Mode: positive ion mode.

{"title": 1, "prec_mz": 578.4399, "charge": "1+", "ions": [[156.101, 54, "C8H14NO2+"], [224.199, 15, "C14H26NO+"], [252.192, 22], [266.210, 14, "C16H28NO2+"], [284.220, 36, "C16H30NO3+"], [294.203, 16], [296.329, 9], [312.215, 88, "C17H30NO4+"], [500.404, 16], [518.408, 23], [524.397, 12], [542.416, 113, "C34H56NO4+ loss of 2 H2O"], [560.426, 300, "C34H58NO5+ loss of H2O"], [578.437, 999, "C34H60NO6+ precursor"]]}
Assignment: Ion formula probably C34H60NO6+. (p = 0.84). RT 9.5 min.

{"title": 2, "prec_mz": 231.1218, "charge": "1+", "ions": [[83.085, 299, "C6H11+"], [111.080, 342, "C7H11O+"], [129.090, 160, "C7H13O2+"], [139.074, 75, "C8H11O2+ loss of C3H8O3"], [157.085, 408, "C8H13O3+ loss of C3H6O2"], [171.116, 31], [175.096, 999, "C8H15O4+ loss of C3H4O"], [185.095, 75], [185.131, 42], [189.089, 36], [203.105, 67], [213.090, 43], [213.141, 36], [231.121, 959, "C11H19O5+ precursor"]]}
Assignment: Ion formula C11H19O5+; adduct and structure open. (p = 0.99). RT 3.6 min.
Possible structures for C11H18O5 [M+H]+ (probability): 8-(oxiran-2-ylmethoxy)-8-oxooctanoic acid, O=C(O)CCCCCCC(=O)OCC1CO1, p=0.26 | not listed, p=0.74

{"title": 3, "prec_mz": 305.2058, "charge": "1+", "ions": [[72.080, 170, "C4H10N+"], [86.096, 999, "C5H12N+"], [103.038, 55, "C4H7O3+"], [174.111, 186, "C8H16NO3+"], [179.081, 45], [185.164, 423, "C10H21N2O+"], [191.109, 53], [192.122, 859, "C8H18NO4+"], [193.096, 60], [213.159, 89, "C11H21N2O2+ loss of C3H8O3"], [259.110, 54], [287.100, 89], [287.137, 67], [287.195, 335, "C14H27N2O4+ loss of H2O"]]}
Assignment: Likely formula C14H28N2O5 ([M+H]+, ion C14H29N2O5+). Class: Carboxylic acids and derivatives. (p = 0.99). RT 2.2 min.
Possible structures for C14H28N2O5 [M+H]+ (probability): CCC(C)C(N)C(=O)NC(C(=O)OCC(O)CO)C(C)C (in silico), p=0.11 | not listed, p=0.89

{"title": 4, "prec_mz": 337.1743, "charge": "1+", "ions": [[70.064, 999, "C4H8N+"], [103.038, 30], [120.080, 238, "C8H10N+"], [148.075, 25], [217.132, 273, "C13H17N2O+"], [222.111, 130, "C12H16NO3+"], [240.122, 595, "C12H18NO4+ loss of C5H7NO"], [245.128, 63, "C14H17N2O2+ loss of C3H8O3"], [250.106, 114, "C13H16NO4+ loss of C4H9NO"], [291.132, 32], [319.090, 48], [319.127, 117], [319.163, 181, "C17H23N2O4+ loss of H2O"], [337.175, 761, "C17H25N2O5+ precursor"]]}
Assignment: Likely formula C17H24N2O5 ([M+H]+, ion C17H25N2O5+). (p = 0.99). RT 2.5 min.
Possible structures for C17H24N2O5 [M+H]+ (probability): O=C(NC(Cc1ccccc1)C(=O)OCC(O)CO)C1CCCN1 (in silico), p=0.20 | not listed, p=0.80

{"title": 5, "prec_mz": 524.3701, "charge": "1+", "ions": [[86.096, 32], [102.054, 27], [104.106, 470, "C5H14NO+"], [184.072, 999, "C5H15NO4P+"], [258.109, 28], [341.303, 36], [348.249, 42], [444.337, 24], [486.380, 41], [506.354, 66]]}
Assignment: Level 3: LPC 18:0 | C26H54NO7P | [M+H]+. RT 10.0 min.

{"title": 6, "prec_mz": 365.1949, "charge": "1+", "ions": [[107.085, 49, "C8H11+"], [125.095, 146, "C8H13O+"], [133.100, 47, "C10H13+"], [135.079, 38, "C9H11O+"], [217.121, 35, "C14H17O2+"], [245.152, 50, "C16H21O2+"], [273.147, 42, "C17H21O3+ loss of C3H8O3"], [273.183, 46, "C18H25O2+ loss of C2H4O4"], [287.164, 37], [291.159, 38], [301.178, 75, "C19H25O3+ loss of CH2O2 + H2O"], [329.172, 71, "C20H25O4+ loss of 2 H2O"], [347.184, 104, "C20H27O5+ loss of H2O"], [365.191, 999, "C20H29O6+ precursor"]]}
Assignment: Likely formula C20H28O6 ([M+H]+, ion C20H29O6+). (p = 0.84). RT 7.0 min.

{"title": 7, "prec_mz": 314.2314, "charge": "1+", "ions": [[69.069, 99, "C5H9+"], [71.049, 50, "C4H7O+"], [86.059, 416, "C4H8NO+"], [143.069, 69, "C7H11O3+"], [154.121, 264, "C9H16NO+"], [178.106, 111, "C7H16NO4+"], [182.080, 71], [190.121, 77], [246.168, 968, "C12H24NO4+ loss of C5H8"], [268.137, 46], [282.132, 59], [296.091, 51], [296.219, 50, "C17H30NO3+ loss of H2O"], [314.232, 999, "C17H32NO4+ precursor"]]}
Assignment: Ion formula probably C17H32NO4+. (p = 0.65). RT 4.4 min.

{"title": 8, "prec_mz": 353.2057, "charge": "1+", "ions": [[86.096, 343, "C5H12N+"], [103.038, 62, "C4H7O3+"], [120.080, 999, "C8H10N+"], [188.127, 171, "C9H18NO3+"], [206.137, 404, "C9H20NO4+"], [222.112, 33], [233.163, 354, "C14H21N2O+"], [240.122, 89, "C12H18NO4+"], [261.159, 48, "C15H21N2O2+ loss of C3H8O3"], [307.120, 22], [335.118, 52], [335.157, 60], [335.194, 255, "C18H27N2O4+ loss of H2O"], [353.208, 183, "C18H29N2O5+ precursor"]]}
Assignment: Likely formula C18H28N2O5 ([M+H]+, ion C18H29N2O5+). Class: Carboxylic acids and derivatives. (p = 0.99). RT 3.5 min.

{"title": 9, "prec_mz": 516.3301, "charge": "1+", "ions": [[113.059, 10], [186.112, 20, "C9H16NO3+"], [226.143, 9], [248.164, 32], [266.174, 163, "C15H24NO3+"], [273.184, 10], [416.276, 28, "C25H38NO4+"], [498.319, 376, "C30H44NO5+ loss of H2O"], [516.329, 999, "C30H46NO6+ precursor"]]}
Assignment: Ion formula C30H46NO6+; adduct and structure open. (p = 1.00). RT 6.5 min.

{"title": 10, "prec_mz": 287.2682, "charge": "1+", "ions": [[91.053, 35], [135.116, 83, "C10H15+"], [153.126, 85, "C10H17O+"], [217.142, 48], [226.215, 999, "C14H28NO+ loss of C2H7NO"], [231.158, 43], [269.153, 31], [270.241, 149, "C16H32NO2+ loss of NH3"], [287.268, 254, "C16H35N2O2+ precursor"]]}
Assignment: Likely formula C16H34N2O2 ([M+H]+, ion C16H35N2O2+). (p = 0.97). RT 7.0 min.
Possible structures for C16H34N2O2 [M+H]+ (probability): N-[2-(2-hydroxyethylamino)ethyl]dodecanamide, CCCCCCCCCCCC(=O)NCCNCCO, p=0.46 | not listed, p=0.54

{"title": 11, "prec_mz": 356.1690, "charge": "1+", "ions": [[87.043, 14, "C4H7O2+"], [117.054, 106, "C5H9O3+"], [178.085, 34, "C10H12NO2+"], [219.121, 10], [224.090, 273, "C11H14NO4+"], [236.126, 8], [282.132, 35, "C14H20NO5+ loss of C3H6O2"], [292.116, 8], [310.163, 7], [320.111, 8], [338.121, 18], [338.158, 12, "C17H24NO6+ loss of H2O"], [338.240, 10], [356.168, 999, "C17H26NO7+ precursor"]]}
Assignment: Likely formula C17H25NO7 ([M+H]+, ion C17H26NO7+). (p = 0.78). RT 2.8 min.

{"title": 12, "prec_mz": 337.1747, "charge": "1+", "ions": [[70.065, 55, "C4H8N+"], [120.080, 153, "C8H10N+"], [190.106, 999, "C8H16NO4+"], [245.129, 30], [291.131, 25], [319.126, 72], [319.163, 62, "C17H23N2O4+ loss of H2O"], [337.174, 406, "C17H25N2O5+ precursor"]]}
Assignment: Likely formula C17H24N2O5 ([M+H]+, ion C17H25N2O5+). Class: Carboxylic acids and derivatives. (p = 0.99). RT 2.9 min.
Possible structures for C17H24N2O5 [M+H]+ (probability): NC(Cc1ccccc1)C(=O)N1CCCC1C(=O)OCC(O)CO (in silico), p=0.23 | not listed, p=0.77

{"title": 13, "prec_mz": 353.1693, "charge": "1+", "ions": [[86.059, 90, "C4H8NO+"], [103.038, 21], [120.080, 169, "C8H10N+"], [132.065, 20], [188.090, 36], [206.101, 999, "C8H16NO5+"], [233.127, 37], [261.123, 40, "C14H17N2O3+ loss of C3H8O3"], [335.121, 65], [335.158, 70, "C17H23N2O5+ loss of H2O"], [353.169, 383, "C17H25N2O6+ precursor"]]}
Assignment: Likely formula C17H24N2O6 ([M+H]+, ion C17H25N2O6+). Class: Carboxylic acids and derivatives. (p = 0.99). RT 2.3 min.
Possible structures for C17H24N2O6 [M+H]+ (probability): NC(Cc1ccccc1)C(=O)N1CC(O)CC1C(=O)OCC(O)CO (in silico), p=0.17 | not listed, p=0.83

{"title": 14, "prec_mz": 319.1740, "charge": "1+", "ions": [[83.085, 42, "C6H11+"], [97.101, 236, "C7H13+"], [107.085, 80, "C8H11+"], [125.095, 652, "C8H13O+"], [126.099, 44], [135.080, 65, "C9H11O+"], [143.106, 84, "C8H15O2+"], [153.090, 88, "C9H13O2+"], [171.101, 380, "C9H15O3+"], [189.111, 999, "C9H17O4+"], [190.115, 69], [227.127, 210, "C12H19O4+ loss of C3H8O3"], [245.137, 187, "C12H21O5+ loss of C3H6O2"], [319.174, 273, "C15H27O7+ precursor"]]}
Assignment: Likely formula C15H26O7 ([M+H]+, ion C15H27O7+). (p = 0.97). RT 4.1 min.

{"title": 15, "prec_mz": 462.2472, "charge": "1+", "ions": [[115.057, 267], [116.060, 140], [147.116, 203, "C11H15+"], [173.131, 176, "C13H17+"], [187.147, 88, "C14H19+"], [222.110, 92, "C12H16NO3+"], [282.147, 163, "C18H20NO2+"], [300.158, 643, "C18H22NO3+"], [318.168, 999, "C18H24NO4+"], [382.233, 89], [400.246, 117, "C24H34NO4+ loss of CH2O3"], [408.215, 130, "C25H30NO4+ loss of 3 H2O"], [426.225, 367, "C25H32NO5+ loss of 2 H2O"], [444.236, 782, "C25H34NO6+ loss of H2O"]]}
Assignment: Ion formula C25H36NO7+; adduct and structure open. (p = 0.99). RT 7.8 min.

{"title": 16, "prec_mz": 303.1902, "charge": "1+", "ions": [[70.063, 32], [86.094, 68], [190.106, 999, "C8H16NO4+"], [285.179, 31], [303.193, 102, "C14H27N2O5+ precursor"]]}
Assignment: Likely formula C14H26N2O5 ([M+H]+, ion C14H27N2O5+). Class: Carboxylic acids and derivatives. (p = 1.00). RT 2.3 min.
Possible structures for C14H26N2O5 [M+H]+ (probability): CCC(C)C(N)C(=O)N1CCCC1C(=O)OCC(O)CO (in silico), p=0.09 | CC(C)CC(N)C(=O)N1CCCC1C(=O)OCC(O)CO (in silico), p=0.09 | not listed, p=0.82

{"title": 17, "prec_mz": 222.0977, "charge": "1+", "ions": [[162.076, 554, "C7H8N5+ loss of C2H4O2"], [190.071, 23, "C8H8N5O+ loss of CH4O"], [204.100, 32], [222.097, 999, "C9H12N5O2+ precursor"]]}
Assignment: Likely formula C9H11N5O2 ([M+H]+, ion C9H12N5O2+). Class: Carboxylic acids and derivatives. (p = 0.99). RT 2.3 min.

{"title": 18, "prec_mz": 333.1895, "charge": "1+", "ions": [[81.069, 66, "C6H9+"], [111.116, 41, "C8H15+"], [121.100, 288, "C9H13+"], [139.111, 716, "C9H15O+"], [149.095, 71, "C10H13O+"], [157.121, 47, "C9H17O2+"], [167.106, 52, "C10H15O2+"], [185.116, 189, "C10H17O3+"], [203.127, 999, "C10H19O4+"], [241.141, 208, "C13H21O4+ loss of C3H8O3"], [259.152, 223, "C13H23O5+ loss of C3H6O2"], [287.124, 44], [287.162, 41], [315.158, 47]]}
Assignment: Likely formula C16H28O7 ([M+H]+, ion C16H29O7+). (p = 0.93). RT 4.7 min.

{"title": 19, "prec_mz": 319.2213, "charge": "1+", "ions": [[70.065, 135, "C4H8N+"], [86.096, 999, "C5H12N+"], [188.127, 282, "C9H18NO3+"], [199.179, 410, "C11H23N2O+"], [206.137, 735, "C9H20NO4+"], [245.128, 391], [273.119, 272], [274.069, 204], [274.106, 114], [276.083, 150], [301.080, 216], [301.116, 683], [301.149, 202], [301.210, 494, "C15H29N2O4+ loss of H2O"]]}
Assignment: Likely formula C15H30N2O5 ([M+H]+, ion C15H31N2O5+). Class: Carboxylic acids and derivatives. (p = 0.96). RT 3.1 min.

{"title": 20, "prec_mz": 577.3831, "charge": "1+", "ions": [[170.153, 35, "C10H20NO+"], [206.117, 11, "C12H16NO2+"], [437.298, 45, "C24H41N2O5+"], [438.302, 6], [461.336, 10], [541.360, 19, "C32H49N2O5+ loss of 2 H2O"], [559.371, 179, "C32H51N2O6+ loss of H2O"], [560.374, 36], [577.382, 999, "C32H53N2O7+ precursor"]]}
Assignment: Ion formula probably C32H53N2O7+. (p = 0.66). RT 6.7 min.

{"title": 21, "prec_mz": 462.2661, "charge": "1+", "ions": [[126.021, 237, "C2H8NO3S+"], [159.116, 70, "C12H15+"], [199.147, 61, "C15H19+"], [208.062, 196, "C7H14NO4S+"], [209.131, 102, "C16H17+"], [213.163, 104, "C16H21+"], [227.142, 165, "C16H19O+"], [227.178, 95, "C17H23+"], [241.194, 77, "C18H25+"], [295.242, 43], [309.255, 49], [319.240, 320, "C24H31+"], [337.251, 844, "C24H33O+"], [462.266, 999, "C26H40NO4S+ precursor"]]}
Assignment: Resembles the [M+H-2H2O]+ spectrum of Taurocholic acid (CC(CCC(=O)NCCS(=O)(=O)O)C1CCC2C3C(O)CC4CC(O)CCC4(C)C3CC(O)C12C, m/z 480.2778); the precursor differs by -H2O. 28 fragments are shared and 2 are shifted. Ion formula C26H40NO4S+. The formula is firmer than the structure. RT 6.3 min.

{"title": 22, "prec_mz": 480.3517, "charge": "1+", "ions": [[60.044, 81, "C2H6NO+"], [85.028, 25], [102.054, 20], [206.101, 42, "C8H16NO5+"], [224.112, 66, "C8H18NO6+"], [282.278, 173, "C18H36NO+"], [300.288, 286, "C18H38NO2+"], [318.298, 999, "C18H40NO3+"], [324.288, 20], [342.299, 37], [360.309, 69, "C20H42NO4+"], [444.330, 26], [462.341, 33], [480.354, 78, "C24H50NO8+ precursor"]]}
Assignment: Ion formula C24H50NO8+; adduct and structure open. (p = 1.00). RT 7.9 min.

{"title": 23, "prec_mz": 404.2784, "charge": "1+", "ions": [[136.111, 111, "C9H14N+"], [154.122, 31, "C9H16NO+"], [167.058, 9], [176.143, 10, "C12H18N+"], [209.068, 24, "C10H11NO4+•"], [238.180, 8], [304.226, 46, "C19H30NO2+"], [330.173, 11], [358.202, 10], [360.289, 10], [376.042, 9], [386.196, 10], [386.267, 140, "C24H36NO3+ loss of H2O"], [404.277, 999, "C24H38NO4+ precursor"]]}
Assignment: Ion formula C24H38NO4+; adduct and structure open. (p = 0.99). RT 6.6 min.

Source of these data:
Source given for the study: environmental samples
Mass spectrometer: LTQ Orbitrap Elite
Sample: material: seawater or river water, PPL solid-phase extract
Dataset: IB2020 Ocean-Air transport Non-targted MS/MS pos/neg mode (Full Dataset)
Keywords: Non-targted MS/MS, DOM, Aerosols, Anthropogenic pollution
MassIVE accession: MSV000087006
